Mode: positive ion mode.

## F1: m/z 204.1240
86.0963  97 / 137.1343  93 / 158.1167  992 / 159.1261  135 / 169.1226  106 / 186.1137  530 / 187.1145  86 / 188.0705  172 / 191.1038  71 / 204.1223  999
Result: Ion formula C9H18NO4+; adduct and structure open. Likely class: Carboxylic acids and derivatives. Estimated probability 0.92. It comes off at 2.6 min.
Peak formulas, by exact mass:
  204.1223 C9H18NO4+ (precursor)
  186.1137 C9H16NO3+ (loss of H2O)
  158.1167 C8H16NO2+ (loss of CH2O2)
  86.0963 C5H12N+

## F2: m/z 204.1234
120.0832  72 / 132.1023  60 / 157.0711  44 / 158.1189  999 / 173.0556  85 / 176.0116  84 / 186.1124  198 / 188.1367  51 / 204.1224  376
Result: Ion formula C9H18NO4+; adduct and structure open. Likely class: Carboxylic acids and derivatives. Estimated probability 0.92. It comes off at 2.6 min.
Peak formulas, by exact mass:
  204.1224 C9H18NO4+ (precursor)
  186.1124 C9H16NO3+ (loss of H2O)
  158.1189 C8H16NO2+ (loss of CH2O2)
  132.1023 C6H14NO2+ (loss of C3H4O2)

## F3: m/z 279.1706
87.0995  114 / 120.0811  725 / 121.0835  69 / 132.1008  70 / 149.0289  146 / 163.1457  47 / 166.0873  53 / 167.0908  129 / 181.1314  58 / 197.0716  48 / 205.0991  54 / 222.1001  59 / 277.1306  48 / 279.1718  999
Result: Ion C15H23N2O3+, likely [M+H]+ of C15H22N2O3; structure open. Likely class: Carboxylic acids and derivatives. Estimated probability 0.90. It comes off at 2.6 min.
Peak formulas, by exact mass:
  279.1718 C15H23N2O3+ (precursor)
  205.0991 C11H13N2O2+ (loss of C4H10O)
  166.0873 C9H12NO2+
  163.1457 C7H19N2O2+
  120.0811 C8H10N+

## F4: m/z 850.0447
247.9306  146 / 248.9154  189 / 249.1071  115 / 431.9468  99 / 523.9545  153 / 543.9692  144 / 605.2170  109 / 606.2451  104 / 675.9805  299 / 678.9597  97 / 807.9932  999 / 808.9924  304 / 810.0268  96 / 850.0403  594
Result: Not annotated. It comes off at 2.9 min.

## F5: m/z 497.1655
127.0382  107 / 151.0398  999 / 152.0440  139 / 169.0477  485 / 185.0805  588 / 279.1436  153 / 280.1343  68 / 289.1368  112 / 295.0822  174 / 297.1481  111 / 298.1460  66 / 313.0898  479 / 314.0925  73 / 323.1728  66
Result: Ion C23H29O12+, likely [M+H]+ of C23H28O12; structure open. Likely class: Tannins. Estimated probability 0.96. It comes off at 3.3 min.
Peak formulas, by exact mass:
  297.1481 C19H21O3+
  295.0822 C14H15O7+
  279.1436 C12H23O7+
  185.0805 C9H13O4+
  151.0398 C8H7O3+
  127.0382 C6H7O3+
Structure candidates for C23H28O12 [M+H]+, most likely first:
  COc1cc(C(=O)OCC2OC(Oc3cc(OC)c(OC)c(OC)c3)C(O)C(O)C2O)ccc1O 0.44
  other 0.56

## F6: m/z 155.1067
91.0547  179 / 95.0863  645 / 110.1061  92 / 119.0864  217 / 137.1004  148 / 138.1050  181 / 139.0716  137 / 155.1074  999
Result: Ion C9H15O2+, likely [M+H]+ of C9H14O2; structure open. Estimated probability 0.96. It comes off at 3.6 min.
Peak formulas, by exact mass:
  155.1074 C9H15O2+ (precursor)
  119.0864 C9H11+ (loss of 2 H2O)
  95.0863 C7H11+ (loss of C2H4O2)
  91.0547 C7H7+ (loss of C2H8O2)
Structure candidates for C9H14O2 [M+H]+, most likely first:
  Godecke, O=C1CC2(CCCCC2)CO1 0.37
  Octahydrocoumarin, trans-(-)-, O=C1CCC2CCCCC2O1 0.22
  3-methyloct-7-ene-2,4-dione, C=CCCC(=O)C(C)C(C)=O 0.03
  other 0.38

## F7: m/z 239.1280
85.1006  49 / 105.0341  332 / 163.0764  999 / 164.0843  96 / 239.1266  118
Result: Ion C13H19O4+, likely [M+H]+ of C13H18O4; structure open. Likely class: Benzene and substituted derivatives. Estimated probability 0.99. It comes off at 4.0 min.
Peak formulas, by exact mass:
  239.1266 C13H19O4+ (precursor)
  163.0764 C10H11O2+ (loss of C3H8O2)
  105.0341 C7H5O+
  85.1006 C6H13+
Structure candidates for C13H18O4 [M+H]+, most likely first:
  1-(2-hydroxypropoxy)propan-2-yl benzoate, CC(O)COCC(C)OC(=O)c1ccccc1 0.30
  3-(3-hydroxypropoxy)propyl benzoate, O=C(OCCCOCCCO)c1ccccc1 0.12
  2-(2-hydroxypropoxy)propyl benzoate, CC(O)COC(C)COC(=O)c1ccccc1 0.06
  1-(1-hydroxypropan-2-yloxy)propan-2-yl benzoate, CC(CO)OCC(C)OC(=O)c1ccccc1 0.06
  2-(1-hydroxypropan-2-yloxy)propyl benzoate, CC(CO)OC(C)COC(=O)c1ccccc1 0.03
  other 0.43

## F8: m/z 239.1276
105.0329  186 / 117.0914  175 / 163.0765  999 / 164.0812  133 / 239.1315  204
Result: Ion C13H19O4+, likely [M+H]+ of C13H18O4; structure open. Likely class: Benzene and substituted derivatives. Estimated probability 0.98. It comes off at 4.1 min.
Peak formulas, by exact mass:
  163.0765 C10H11O2+ (loss of C3H8O2)
  117.0914 C6H13O2+
  105.0329 C7H5O+
Structure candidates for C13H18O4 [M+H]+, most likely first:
  1-(2-hydroxypropoxy)propan-2-yl benzoate, CC(O)COCC(C)OC(=O)c1ccccc1 0.30
  3-(3-hydroxypropoxy)propyl benzoate, O=C(OCCCOCCCO)c1ccccc1 0.12
  2-(2-hydroxypropoxy)propyl benzoate, CC(O)COC(C)COC(=O)c1ccccc1 0.06
  1-(1-hydroxypropan-2-yloxy)propan-2-yl benzoate, CC(CO)OCC(C)OC(=O)c1ccccc1 0.06
  2-(1-hydroxypropan-2-yloxy)propyl benzoate, CC(CO)OC(C)COC(=O)c1ccccc1 0.03
  other 0.43

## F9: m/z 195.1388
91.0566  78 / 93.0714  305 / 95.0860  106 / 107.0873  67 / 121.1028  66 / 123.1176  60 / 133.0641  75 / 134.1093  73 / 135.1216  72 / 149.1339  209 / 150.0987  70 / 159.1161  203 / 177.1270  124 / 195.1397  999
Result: Ion formula C12H19O2+; adduct and structure open. Estimated probability 1.00. It comes off at 4.2 min.
Peak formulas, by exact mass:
  195.1397 C12H19O2+ (precursor)
  177.1270 C12H17O+ (loss of H2O)
  159.1161 C12H15+ (loss of 2 H2O)
  149.1339 C11H17+ (loss of CH2O2)
  133.0641 C9H9O+ (loss of C3H10O)
  123.1176 C9H15+ (loss of C3H4O2)
  121.1028 C9H13+ (loss of C3H6O2)
  95.0860 C7H11+
  93.0714 C7H9+

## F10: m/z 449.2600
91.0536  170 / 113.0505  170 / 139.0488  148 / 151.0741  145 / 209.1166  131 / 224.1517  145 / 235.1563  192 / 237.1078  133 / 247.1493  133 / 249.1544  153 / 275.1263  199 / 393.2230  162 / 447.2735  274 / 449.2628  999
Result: Unassigned. It comes off at 4.6 min.

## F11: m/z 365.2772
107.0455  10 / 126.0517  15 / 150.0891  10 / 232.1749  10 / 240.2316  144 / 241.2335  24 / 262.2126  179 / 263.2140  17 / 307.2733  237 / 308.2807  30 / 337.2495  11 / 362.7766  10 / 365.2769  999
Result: [M+Na]+ of C19H38N2O3: Lauramidopropyl betaine, CCCCCCCCCCCC(=O)NCCC[N+](C)(C)CC(=O)[O-], or an isomer much like it. Likely class: Carboxylic acids and derivatives. Estimated probability 0.95. It comes off at 4.6 min.
Peak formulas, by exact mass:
  365.2769 C19H38N2NaO3+ (precursor)
  337.2495 C17H34N2NaO3+ (loss of C2H4)
  262.2126 C15H29NNaO+
  240.2316 C15H30NO+
  150.0891 C7H13NNaO+
  126.0517 C4H9NNaO2+
  107.0455 C2H7N2O3+
Structure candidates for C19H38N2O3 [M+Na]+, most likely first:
  Lauramidopropyl betaine, CCCCCCCCCCCC(=O)NCCC[N+](C)(C)CC(=O)[O-] 0.95
  other 0.05

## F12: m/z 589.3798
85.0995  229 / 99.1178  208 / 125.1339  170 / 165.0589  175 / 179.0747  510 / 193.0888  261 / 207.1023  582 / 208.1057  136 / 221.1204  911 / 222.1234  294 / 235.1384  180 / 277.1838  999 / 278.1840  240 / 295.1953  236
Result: Ion formula C28H61O8S2+; adduct and structure open. Estimated probability 0.96. It comes off at 4.8 min.
Peak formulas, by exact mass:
  295.1953 C14H31O4S+
  277.1838 C14H29O3S+
  235.1384 C11H23O3S+
  221.1204 C10H21O3S+
  207.1023 C12H15O3+
  193.0888 C8H17O3S+
  179.0747 C7H15O3S+
  165.0589 C6H13O3S+
  125.1339 C9H17+
  99.1178 C7H15+

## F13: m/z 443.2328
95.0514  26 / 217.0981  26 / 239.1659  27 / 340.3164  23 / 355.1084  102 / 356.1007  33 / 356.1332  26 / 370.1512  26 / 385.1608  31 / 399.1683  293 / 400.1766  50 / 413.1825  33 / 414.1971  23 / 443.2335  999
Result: Ion formula C28H31N2O3+; adduct and structure open. Likely class: Benzopyrans. Estimated probability 1.00. It comes off at 5.2 min.
Peak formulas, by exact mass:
  443.2335 C28H31N2O3+ (precursor)
  399.1683 C25H23N2O3+ (loss of C3H8)
  239.1659 C14H23O3+
  217.0981 C12H13N2O2+

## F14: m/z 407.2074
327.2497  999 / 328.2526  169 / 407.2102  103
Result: Ion C17H36NaO7S+, likely [M+Na]+ of C17H36O7S; structure open. Likely class: Organic sulfuric acids and derivatives. Estimated probability 0.94. It comes off at 5.6 min.
Peak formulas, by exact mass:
  407.2102 C17H36NaO7S+ (precursor)
  327.2497 C17H36NaO4+ (loss of SO3)
Structure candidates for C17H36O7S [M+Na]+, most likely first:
  2-[2-(2-undecoxyethoxy)ethoxy]ethyl hydrogen sulfate, CCCCCCCCCCCOCCOCCOCCOS(=O)(=O)O 0.46
  other 0.54

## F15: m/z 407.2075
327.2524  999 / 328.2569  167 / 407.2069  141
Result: Ion C17H36NaO7S+, likely [M+Na]+ of C17H36O7S; structure open. Likely class: Organic sulfuric acids and derivatives. Estimated probability 0.92. It comes off at 5.7 min.
Peak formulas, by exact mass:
  407.2069 C17H36NaO7S+ (precursor)
  327.2524 C17H36NaO4+ (loss of SO3)
Structure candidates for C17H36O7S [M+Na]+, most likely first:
  2-[2-(2-undecoxyethoxy)ethoxy]ethyl hydrogen sulfate, CCCCCCCCCCCOCCOCCOCCOS(=O)(=O)O 0.46
  other 0.54

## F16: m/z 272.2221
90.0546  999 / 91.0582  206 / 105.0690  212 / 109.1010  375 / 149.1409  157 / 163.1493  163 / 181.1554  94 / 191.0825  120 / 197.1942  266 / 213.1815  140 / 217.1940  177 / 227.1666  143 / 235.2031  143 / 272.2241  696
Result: Ion C15H30NO3+, likely [M+H]+ of C15H29NO3; structure open. Likely class: Carboxylic acids and derivatives. Estimated probability 0.93. It comes off at 5.8 min.
Peak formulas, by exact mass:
  272.2241 C15H30NO3+ (precursor)
  227.1666 C13H23O3+ (loss of C2H7N)
  163.1493 C12H19+
  109.1010 C8H13+
  105.0690 C8H9+
  90.0546 C3H8NO2+

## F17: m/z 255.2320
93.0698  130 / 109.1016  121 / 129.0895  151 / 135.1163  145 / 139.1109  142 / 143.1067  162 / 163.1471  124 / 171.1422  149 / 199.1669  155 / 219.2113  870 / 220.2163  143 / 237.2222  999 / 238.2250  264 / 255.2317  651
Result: Ion formula C16H31O2+; adduct and structure open. Estimated probability 1.00. It comes off at 6.0 min.
Peak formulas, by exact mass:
  255.2317 C16H31O2+ (precursor)
  237.2222 C16H29O+ (loss of H2O)
  219.2113 C16H27+ (loss of 2 H2O)
  143.1067 C8H15O2+
  139.1109 C9H15O+
  135.1163 C10H15+
  109.1016 C8H13+
  93.0698 C7H9+

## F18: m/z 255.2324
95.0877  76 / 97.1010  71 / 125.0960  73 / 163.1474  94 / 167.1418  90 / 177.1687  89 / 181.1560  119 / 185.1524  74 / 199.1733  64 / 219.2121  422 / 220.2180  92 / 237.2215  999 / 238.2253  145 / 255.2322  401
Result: Ion formula C16H31O2+; adduct and structure open. Likely class: Lactones. Estimated probability 0.99. It comes off at 6.1 min.
Peak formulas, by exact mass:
  255.2322 C16H31O2+ (precursor)
  237.2215 C16H29O+ (loss of H2O)
  219.2121 C16H27+ (loss of 2 H2O)
  125.0960 C8H13O+
  97.1010 C7H13+

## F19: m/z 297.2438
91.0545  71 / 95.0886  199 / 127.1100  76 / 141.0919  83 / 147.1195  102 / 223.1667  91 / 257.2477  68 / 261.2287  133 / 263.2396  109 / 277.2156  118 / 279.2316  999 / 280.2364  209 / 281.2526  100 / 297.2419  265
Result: Ion formula C18H33O3+; adduct and structure open. Likely class: Fatty Acyls. Estimated probability 0.91. It comes off at 6.3 min.
Peak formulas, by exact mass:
  297.2419 C18H33O3+ (precursor)
  279.2316 C18H31O2+ (loss of H2O)
  141.0919 C8H13O2+
  91.0545 C7H7+

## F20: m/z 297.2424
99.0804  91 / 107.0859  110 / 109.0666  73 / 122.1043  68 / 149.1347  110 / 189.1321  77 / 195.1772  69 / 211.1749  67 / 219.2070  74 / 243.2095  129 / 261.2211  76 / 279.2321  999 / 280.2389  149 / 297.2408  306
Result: Ion formula C18H33O3+; adduct and structure open. Estimated probability 1.00. It comes off at 6.3 min.
Peak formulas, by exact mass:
  297.2408 C18H33O3+ (precursor)
  279.2321 C18H31O2+ (loss of H2O)
  261.2211 C18H29O+ (loss of 2 H2O)
  243.2095 C18H27+ (loss of 3 H2O)
  107.0859 C8H11+
  99.0804 C6H11O+

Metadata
Sample origin: Homo sapiens
Instrument: maXis
Preparation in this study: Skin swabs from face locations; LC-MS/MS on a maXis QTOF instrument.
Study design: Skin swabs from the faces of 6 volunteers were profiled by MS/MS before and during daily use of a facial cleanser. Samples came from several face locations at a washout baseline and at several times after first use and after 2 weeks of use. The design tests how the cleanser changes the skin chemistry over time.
Treatment: Colgate facial cleanser
Time: day 1, 8 hours after first use
Material: facial skin swab
Title: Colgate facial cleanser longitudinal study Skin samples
